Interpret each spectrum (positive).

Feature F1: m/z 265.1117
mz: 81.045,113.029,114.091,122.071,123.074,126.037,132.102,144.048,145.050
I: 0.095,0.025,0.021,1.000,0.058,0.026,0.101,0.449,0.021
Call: Thiamine, C12H17N4OS, [M]+, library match (level 2). SMILES c1(C)ncc(C[n+]2csc(CCO)c2C)c(=N)[nH]1. Compound class: Organoheterocyclic compounds / Diazines. tR 14 s.
Peak assignments: m/z 81.045 C4H5N2+; m/z 122.071 C6H8N3+; m/z 126.037 C6H8NS+; m/z 144.048 C6H10NOS+

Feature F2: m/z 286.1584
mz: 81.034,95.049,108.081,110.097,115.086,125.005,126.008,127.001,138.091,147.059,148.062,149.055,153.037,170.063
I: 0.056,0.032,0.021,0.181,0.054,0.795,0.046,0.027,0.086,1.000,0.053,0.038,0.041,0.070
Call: Likely formula C13H23N3O2S ([M+H]+, ion C13H24N3O2S+). Estimated probability 0.98. tR 14 s.
Peak assignments: m/z 81.034 C5H5O+; m/z 110.097 C7H12N+; m/z 115.086 C5H11N2O+; m/z 125.005 C6H5OS+; m/z 138.091 C8H12NO+; m/z 147.059 C5H11N2OS+; m/z 153.037 C8H9OS+; m/z 170.063 C8H12NOS+
Candidates for C13H23N3O2S [M+H]+, with the chance of each: CNC(C=O)NCCSCc1ccc(CN(C)C)o1 0.08; CN(C)Cc1ccc(CSCCNC(=O)N(C)C)o1 (in silico) 0.06; other 0.86

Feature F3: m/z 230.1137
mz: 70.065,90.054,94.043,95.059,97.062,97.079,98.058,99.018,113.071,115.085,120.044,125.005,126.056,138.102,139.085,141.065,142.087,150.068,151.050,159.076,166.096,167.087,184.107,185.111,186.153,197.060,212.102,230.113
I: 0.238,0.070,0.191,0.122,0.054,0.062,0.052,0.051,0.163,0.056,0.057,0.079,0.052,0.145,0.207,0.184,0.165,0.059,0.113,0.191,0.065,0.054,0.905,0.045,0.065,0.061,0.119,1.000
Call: Likely formula C9H15N3O4 ([M+H]+, ion C9H16N3O4+). Likely class: Carboxylic acids and derivatives. Estimated probability 0.90. tR 22 s.
Peak assignments: m/z 70.065 C4H8N+; m/z 90.054 C3H8NO2+; m/z 95.059 C5H7N2+; m/z 99.018 C3H3N2O2+; m/z 113.071 C5H9N2O+; m/z 115.085 C5H11N2O+; m/z 120.044 C7H6NO+; m/z 126.056 C6H8NO2+; m/z 138.102 C7H12N3+ loss of C2H4O4; m/z 139.085 C7H11N2O+ loss of C2H5NO3; m/z 141.065 C6H9N2O2+ loss of C3H7NO2; m/z 142.087 C7H12NO2+ loss of C2H4N2O2; m/z 151.050 C7H7N2O2+ loss of C2H9NO2; m/z 159.076 C6H11N2O3+ loss of C3H5NO; m/z 184.107 C8H14N3O2+ loss of CH2O2; m/z 212.102 C9H14N3O3+ loss of H2O; m/z 230.113 C9H16N3O4+ precursor

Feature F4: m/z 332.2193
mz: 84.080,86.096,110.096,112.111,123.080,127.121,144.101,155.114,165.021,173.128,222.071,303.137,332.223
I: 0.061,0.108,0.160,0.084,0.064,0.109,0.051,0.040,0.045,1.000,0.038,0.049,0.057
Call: Likely formula C15H29N3O5 ([M+H]+, ion C15H30N3O5+). Likely class: Carboxylic acids and derivatives. Estimated probability 0.94. tR 172 s.
Peak assignments: m/z 84.080 C5H10N+; m/z 86.096 C5H12N+; m/z 110.096 C7H12N+; m/z 112.111 C7H14N+; m/z 123.080 C8H11O+; m/z 127.121 C7H15N2+; m/z 144.101 C7H14NO2+; m/z 173.128 C8H17N2O2+

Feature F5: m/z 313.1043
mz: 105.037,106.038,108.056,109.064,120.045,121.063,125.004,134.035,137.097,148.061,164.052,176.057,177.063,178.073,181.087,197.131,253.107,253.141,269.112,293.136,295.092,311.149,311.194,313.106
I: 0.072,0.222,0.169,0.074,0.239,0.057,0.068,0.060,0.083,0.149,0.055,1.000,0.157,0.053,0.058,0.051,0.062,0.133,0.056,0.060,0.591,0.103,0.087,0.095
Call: Formula C14H12N6O3, ion [M+H]+. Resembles Pteroic acid (Nc1nc(=O)c2nc(CNc3ccc(C(=O)O)cc3)cnc2[nH]1) but not peak for peak; possibly an isomer. Class: Pteridines and derivatives. tR 184 s.
Peak assignments: m/z 108.056 C5H6N3+; m/z 120.045 C7H6NO+; m/z 148.061 C6H6N5+; m/z 176.057 C7H6N5O+; m/z 269.112 C13H13N6O+ loss of CO2; m/z 295.092 C14H11N6O2+ loss of H2O; m/z 313.106 C14H13N6O3+ precursor

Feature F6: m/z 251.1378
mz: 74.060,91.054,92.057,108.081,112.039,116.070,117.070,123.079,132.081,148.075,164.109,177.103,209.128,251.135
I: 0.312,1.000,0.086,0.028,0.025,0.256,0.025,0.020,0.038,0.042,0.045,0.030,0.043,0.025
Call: C13H18N2O3, seen as [M+H]+. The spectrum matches Lacosamide, COCC(NC(C)=O)C(=O)NCc1ccccc1 (MSI level 2). Isomers are not excluded. Compound class: Carboxylic acids and derivatives. tR 204 s.
Peak assignments: m/z 74.060 C3H8NO+; m/z 91.054 C7H7+ benzyl/tropylium; m/z 108.081 C7H10N+; m/z 112.039 C5H6NO2+; m/z 116.070 C5H10NO2+; m/z 132.081 C9H10N+; m/z 148.075 C9H10NO+; m/z 164.109 C10H14NO+ loss of C3H5NO2; m/z 177.103 C10H13N2O+ loss of C3H6O2; m/z 209.128 C11H17N2O2+ loss of C2H2O

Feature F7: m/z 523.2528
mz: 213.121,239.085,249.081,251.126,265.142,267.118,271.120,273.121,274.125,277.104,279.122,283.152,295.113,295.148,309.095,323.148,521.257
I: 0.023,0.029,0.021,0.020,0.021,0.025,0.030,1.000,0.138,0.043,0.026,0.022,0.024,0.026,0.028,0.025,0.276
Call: [2M+Na]+ of C13H18N2O3: Lacosamide, COCC(NC(C)=O)C(=O)NCc1ccccc1. Likely class: Carboxylic acids and derivatives. Another ion of the same compound would help confirm this. Estimated probability 0.93. tR 207 s.

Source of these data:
Source: Homo sapiens
MS platform: maXis
Method: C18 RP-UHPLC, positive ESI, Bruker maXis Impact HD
Material: feces (swab extract)
Extract: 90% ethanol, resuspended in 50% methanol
Project: feeding study
Accession: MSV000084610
